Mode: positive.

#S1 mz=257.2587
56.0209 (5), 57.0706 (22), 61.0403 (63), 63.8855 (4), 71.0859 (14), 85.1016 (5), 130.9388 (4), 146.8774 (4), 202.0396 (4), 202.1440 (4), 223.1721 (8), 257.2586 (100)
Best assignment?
Likely formula C15H32N2O ([M+H]+, ion C15H33N2O+). Retention time: 280 s.
Structure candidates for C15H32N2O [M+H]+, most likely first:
tetradecylurea, CCCCCCCCCCCCCCNC(N)=O: 0.13
12-methyltridecylurea, CC(C)CCCCCCCCCCCNC(N)=O: 0.07
N-methyl-N-tetradecylnitrous amide, CCCCCCCCCCCCCCN(C)N=O: 0.07
not listed: 0.73
Assigned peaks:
57.0706: C4H9+
71.0859: C5H11+ loss of C10H22N2O
85.1016: C6H13+ loss of C9H20N2O
257.2586: C15H33N2O+ (precursor)

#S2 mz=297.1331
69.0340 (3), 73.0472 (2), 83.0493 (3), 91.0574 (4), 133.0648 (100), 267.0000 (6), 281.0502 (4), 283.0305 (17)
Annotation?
Likely formula C15H20O6 ([M+H]+, ion C15H21O6+). Retention time: 281 s.
Assigned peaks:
133.0648: C9H9O+ loss of C6H12O5

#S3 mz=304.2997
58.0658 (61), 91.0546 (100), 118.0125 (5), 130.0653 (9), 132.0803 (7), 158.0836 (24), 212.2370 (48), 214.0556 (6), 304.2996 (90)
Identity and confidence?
Benzododecinium, CCCCCCCCCCCC[N+](C)(C)Cc1ccccc1 or a close isomer (C21H38N, [M]+). Retention time: 282 s.
Structure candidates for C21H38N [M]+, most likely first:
Benzododecinium, CCCCCCCCCCCC[N+](C)(C)Cc1ccccc1: 0.95
not listed: 0.05
Assigned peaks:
58.0658: C3H8N+
91.0546: C7H7+
212.2370: C14H30N+ loss of C7H8
304.2996: C21H38N+ (precursor)

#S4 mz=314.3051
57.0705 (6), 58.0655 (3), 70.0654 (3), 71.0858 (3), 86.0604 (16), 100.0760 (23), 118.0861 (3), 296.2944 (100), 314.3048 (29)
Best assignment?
Likely formula C19H39NO2 ([M+H]+, ion C19H40NO2+). Retention time: 283 s.
Assigned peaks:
57.0705: C4H9+
86.0604: C4H8NO+
100.0760: C5H10NO+
296.2944: C19H38NO+ loss of H2O
314.3048: C19H40NO2+ (precursor)

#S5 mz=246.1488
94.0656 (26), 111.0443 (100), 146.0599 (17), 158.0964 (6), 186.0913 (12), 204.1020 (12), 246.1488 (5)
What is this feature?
Likely formula C15H19NO2 ([M+H]+, ion C15H20NO2+). Retention time: 286 s.
Assigned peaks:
94.0656: C6H8N+ loss of C9H12O2
111.0443: C6H7O2+ loss of C9H13N
146.0599: C9H8NO+ loss of C6H12O
158.0964: C11H12N+ loss of C4H8O2
186.0913: C12H12NO+ loss of C3H8O
204.1020: C12H14NO2+ loss of C3H6
246.1488: C15H20NO2+ (precursor)

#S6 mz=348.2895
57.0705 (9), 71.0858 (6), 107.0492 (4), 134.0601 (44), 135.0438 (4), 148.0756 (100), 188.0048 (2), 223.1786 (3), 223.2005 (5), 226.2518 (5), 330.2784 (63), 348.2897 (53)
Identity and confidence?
Ion formula C22H38NO2+; adduct and structure open. Likely class: Organooxygen compounds. Retention time: 291 s.
Assigned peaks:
57.0705: C4H9+
71.0858: C5H11+
107.0492: C7H7O+
134.0601: C8H8NO+
135.0438: C8H7O2+
148.0756: C9H10NO+
330.2784: C22H36NO+ loss of H2O
348.2897: C22H38NO2+ (precursor)

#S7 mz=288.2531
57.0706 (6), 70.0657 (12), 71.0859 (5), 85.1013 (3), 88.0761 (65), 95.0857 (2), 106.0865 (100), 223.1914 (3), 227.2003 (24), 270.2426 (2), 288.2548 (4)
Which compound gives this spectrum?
C16H33NO3, seen as [M+H]+. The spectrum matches Lauryl diethanolamide, C(C)CCCCCCCCCC(=O)N(CCO)CCO (MSI level 2). The spectrum does not place double bonds or branches. Retention time: 292 s.
Assigned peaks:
57.0706: C4H9+
70.0657: C4H8N+
71.0859: C5H11+
85.1013: C6H13+
88.0761: C4H10NO+
95.0857: C7H11+ loss of C9H23NO3
106.0865: C4H12NO2+ loss of C12H22O
227.2003: C14H27O2+ loss of C2H7NO
270.2426: C16H32NO2+ loss of H2O
288.2548: C16H34NO3+ (precursor)

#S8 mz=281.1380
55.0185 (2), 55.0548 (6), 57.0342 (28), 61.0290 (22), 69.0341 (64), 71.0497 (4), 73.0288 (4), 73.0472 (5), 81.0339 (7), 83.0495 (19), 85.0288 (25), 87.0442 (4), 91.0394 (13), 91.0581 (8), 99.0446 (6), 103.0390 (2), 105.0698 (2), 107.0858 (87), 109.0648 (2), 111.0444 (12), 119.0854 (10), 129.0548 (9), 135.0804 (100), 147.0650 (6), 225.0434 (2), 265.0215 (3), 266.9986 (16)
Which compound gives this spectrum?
Ion formula C15H21O5+; adduct and structure open. Retention time: 295 s.
Structure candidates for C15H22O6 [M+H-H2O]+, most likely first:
Cc1ccc(C2OC(CO)C(O)C(C(O)CO)O2)cc1C: 0.27
Cc1ccc(C2OCC(O)C(C(O)C(O)CO)O2)cc1C: 0.09
Cc1ccc(C2OCC(O)C(C(O)C(O)CO)O2)c(C)c1: 0.07
not listed: 0.57
Assigned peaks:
55.0548: C4H7+
57.0342: C3H5O+
61.0290: C2H5O2+
69.0341: C4H5O+
81.0339: C5H5O+
83.0495: C5H7O+ loss of C10H14O4
85.0288: C4H5O2+ loss of C11H16O3
87.0442: C4H7O2+ loss of C11H14O3
91.0394: C3H7O3+ loss of C12H14O2
99.0446: C5H7O2+ loss of C10H14O3
107.0858: C8H11+ loss of C7H10O5
111.0444: C6H7O2+ loss of C9H14O3
119.0854: C9H11+ loss of C6H10O5
129.0548: C6H9O3+ loss of C9H12O2
135.0804: C9H11O+ loss of C6H10O4
147.0650: C6H11O4+ loss of C9H10O

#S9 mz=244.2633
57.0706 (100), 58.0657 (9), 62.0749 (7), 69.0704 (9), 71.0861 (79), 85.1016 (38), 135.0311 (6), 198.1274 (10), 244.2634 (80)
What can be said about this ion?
Ion formula C15H34NO+; adduct and structure open. Retention time: 295 s.
Assigned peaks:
57.0706: C4H9+ loss of C11H25NO
58.0657: C3H8N+ loss of C12H26O
69.0704: C5H9+ loss of C10H25NO
71.0861: C5H11+ loss of C10H23NO
85.1016: C6H13+ loss of C9H21NO
244.2634: C15H34NO+ (precursor)

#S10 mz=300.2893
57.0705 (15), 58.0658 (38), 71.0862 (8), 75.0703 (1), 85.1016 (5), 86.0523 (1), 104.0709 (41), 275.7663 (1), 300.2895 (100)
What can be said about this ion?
Ion formula C18H38NO2+; adduct and structure open. Retention time: 297 s.
Structure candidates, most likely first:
laurcetium, CCCCCCCCCCCC[N+](C)(C)CC(=O)OCC as [M]+: 0.06
carboxymethyl-dimethyl-tetradecylazanium, CCCCCCCCCCCCCC[N+](C)(C)CC(=O)O as [M+H]+: 0.04
not listed: 0.90
Assigned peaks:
57.0705: C4H9+
58.0658: C3H8N+
71.0862: C5H11+
85.1016: C6H13+
104.0709: C4H10NO2+ loss of C14H28
300.2895: C18H38NO2+ (precursor)

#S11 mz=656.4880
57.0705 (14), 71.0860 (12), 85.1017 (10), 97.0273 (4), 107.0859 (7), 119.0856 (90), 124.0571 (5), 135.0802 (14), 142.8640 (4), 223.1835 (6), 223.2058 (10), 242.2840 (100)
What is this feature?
Level 4: C40H66NO6+. Retention time: 298 s.
Assigned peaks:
57.0705: C4H9+
71.0860: C5H11+
85.1017: C6H13+
107.0859: C8H11+
119.0856: C9H11+
135.0802: C9H11O+
223.2058: C15H27O+
242.2840: C16H36N+

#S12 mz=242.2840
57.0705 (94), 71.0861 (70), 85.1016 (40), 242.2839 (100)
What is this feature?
Ion formula C16H36N+; adduct and structure open. Retention time: 301 s.
Assigned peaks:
57.0705: C4H9+ loss of C12H27N
71.0861: C5H11+ loss of C11H25N
85.1016: C6H13+ loss of C10H23N
242.2839: C16H36N+ (precursor)

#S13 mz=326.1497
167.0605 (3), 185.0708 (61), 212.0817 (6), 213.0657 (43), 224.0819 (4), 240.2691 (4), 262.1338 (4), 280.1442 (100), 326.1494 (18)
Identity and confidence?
Likely formula C18H19N3O3 ([M+H]+, ion C18H20N3O3+). Retention time: 304 s.
Structure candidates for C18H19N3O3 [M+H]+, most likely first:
CCC(C)C(NC(=O)c1cc2c(cn1)[nH]c1ccccc12)C(=O)O: 0.05
CC(C)CC(NC(=O)c1nccc2c1[nH]c1ccccc12)C(=O)O (in silico): 0.04
CC(C)CC(NC(=O)c1cc2c(cn1)[nH]c1ccccc12)C(=O)O: 0.03
not listed: 0.88
Assigned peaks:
185.0708: C11H9N2O+ loss of C7H11NO2
212.0817: C12H10N3O+ loss of C6H10O2
213.0657: C12H9N2O2+ loss of C6H11NO
262.1338: C17H16N3+ loss of CH2O2 + H2O
280.1442: C17H18N3O+ loss of CH2O2
326.1494: C18H20N3O3+ (precursor)

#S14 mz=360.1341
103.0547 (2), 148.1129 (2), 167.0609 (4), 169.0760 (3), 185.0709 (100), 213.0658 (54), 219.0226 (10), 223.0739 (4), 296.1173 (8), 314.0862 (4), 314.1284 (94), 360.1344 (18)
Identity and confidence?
Ion formula C21H18N3O3+; adduct and structure open. Retention time: 305 s.
Assigned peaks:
167.0609: C11H7N2+ loss of C10H11NO3
185.0709: C11H9N2O+ loss of C10H9NO2
213.0658: C12H9N2O2+ loss of C9H9NO
314.1284: C20H16N3O+ loss of CH2O2
360.1344: C21H18N3O3+ (precursor)

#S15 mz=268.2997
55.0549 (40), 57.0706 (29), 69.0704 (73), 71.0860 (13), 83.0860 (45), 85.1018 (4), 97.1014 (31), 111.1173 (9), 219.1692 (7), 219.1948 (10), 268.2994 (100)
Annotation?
Ion formula C18H38N+; adduct and structure open. Retention time: 306 s.
Assigned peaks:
55.0549: C4H7+
57.0706: C4H9+
69.0704: C5H9+ loss of C13H29N
71.0860: C5H11+ loss of C13H27N
83.0860: C6H11+ loss of C12H27N
85.1018: C6H13+ loss of C12H25N
97.1014: C7H13+ loss of C11H25N
111.1173: C8H15+ loss of C10H23N
268.2994: C18H38N+ (precursor)

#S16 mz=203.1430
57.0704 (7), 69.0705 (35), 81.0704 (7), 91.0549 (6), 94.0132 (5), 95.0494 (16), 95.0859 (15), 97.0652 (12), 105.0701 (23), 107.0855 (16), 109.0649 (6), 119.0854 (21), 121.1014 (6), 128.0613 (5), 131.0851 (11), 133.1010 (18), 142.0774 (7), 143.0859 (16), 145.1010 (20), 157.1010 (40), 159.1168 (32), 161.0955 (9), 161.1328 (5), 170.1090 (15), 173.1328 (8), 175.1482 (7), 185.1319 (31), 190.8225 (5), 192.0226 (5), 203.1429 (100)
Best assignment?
Ion formula C14H19O+; adduct and structure open. Retention time: 311 s.
Assigned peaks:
57.0704: C4H9+ loss of C10H10O
69.0705: C5H9+ loss of C9H10O
81.0704: C6H9+ loss of C8H10O
91.0549: C7H7+ loss of C7H12O
95.0494: C6H7O+ loss of C8H12
95.0859: C7H11+ loss of C7H8O
97.0652: C6H9O+ loss of C8H10
105.0701: C8H9+ loss of C6H10O
107.0855: C8H11+ loss of C6H8O
109.0649: C7H9O+ loss of C7H10
119.0854: C9H11+ loss of C5H8O
121.1014: C9H13+ loss of C5H6O
128.0613: C10H8+•
131.0851: C10H11+ loss of C4H8O
133.1010: C10H13+ loss of C4H6O
142.0774: C11H10+•
143.0859: C11H11+ loss of C3H8O
145.1010: C11H13+ loss of C3H6O
157.1010: C12H13+ loss of C2H6O
159.1168: C12H15+ loss of C2H4O
161.0955: C11H13O+ loss of C3H6
161.1328: C12H17+ loss of C2H2O
170.1090: C13H14+•
173.1328: C13H17+ loss of CH2O
175.1482: C13H19+ loss of CO
185.1319: C14H17+ loss of H2O
203.1429: C14H19O+ (precursor)

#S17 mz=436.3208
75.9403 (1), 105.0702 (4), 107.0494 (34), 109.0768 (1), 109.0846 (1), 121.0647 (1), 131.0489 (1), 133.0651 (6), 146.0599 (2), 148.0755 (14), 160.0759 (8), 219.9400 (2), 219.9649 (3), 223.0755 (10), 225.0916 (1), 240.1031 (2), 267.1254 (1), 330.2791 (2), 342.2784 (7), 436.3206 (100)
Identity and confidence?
Tentative composition C29H42NO2+. Retention time: 314 s.
Assigned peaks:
105.0702: C8H9+
107.0494: C7H7O+
133.0651: C9H9O+
146.0599: C9H8NO+
148.0755: C9H10NO+
160.0759: C10H10NO+
223.0755: C15H11O2+
240.1031: C15H14NO2+ loss of C14H28
330.2791: C22H36NO+ loss of C7H6O
436.3206: C29H42NO2+ (precursor)

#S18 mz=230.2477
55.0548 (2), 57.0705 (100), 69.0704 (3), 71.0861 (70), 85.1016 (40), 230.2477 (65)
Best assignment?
Ion formula C14H32NO+; adduct and structure open. Retention time: 315 s.
Assigned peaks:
57.0705: C4H9+ loss of C10H23NO
71.0861: C5H11+ loss of C9H21NO
85.1016: C6H13+ loss of C8H19NO
230.2477: C14H32NO+ (precursor)

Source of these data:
Source: Pseudomonas donghuensis
Mass spectrometer: Q Exactive HF
Strain: SVBP6
Genotype: wild type
Study: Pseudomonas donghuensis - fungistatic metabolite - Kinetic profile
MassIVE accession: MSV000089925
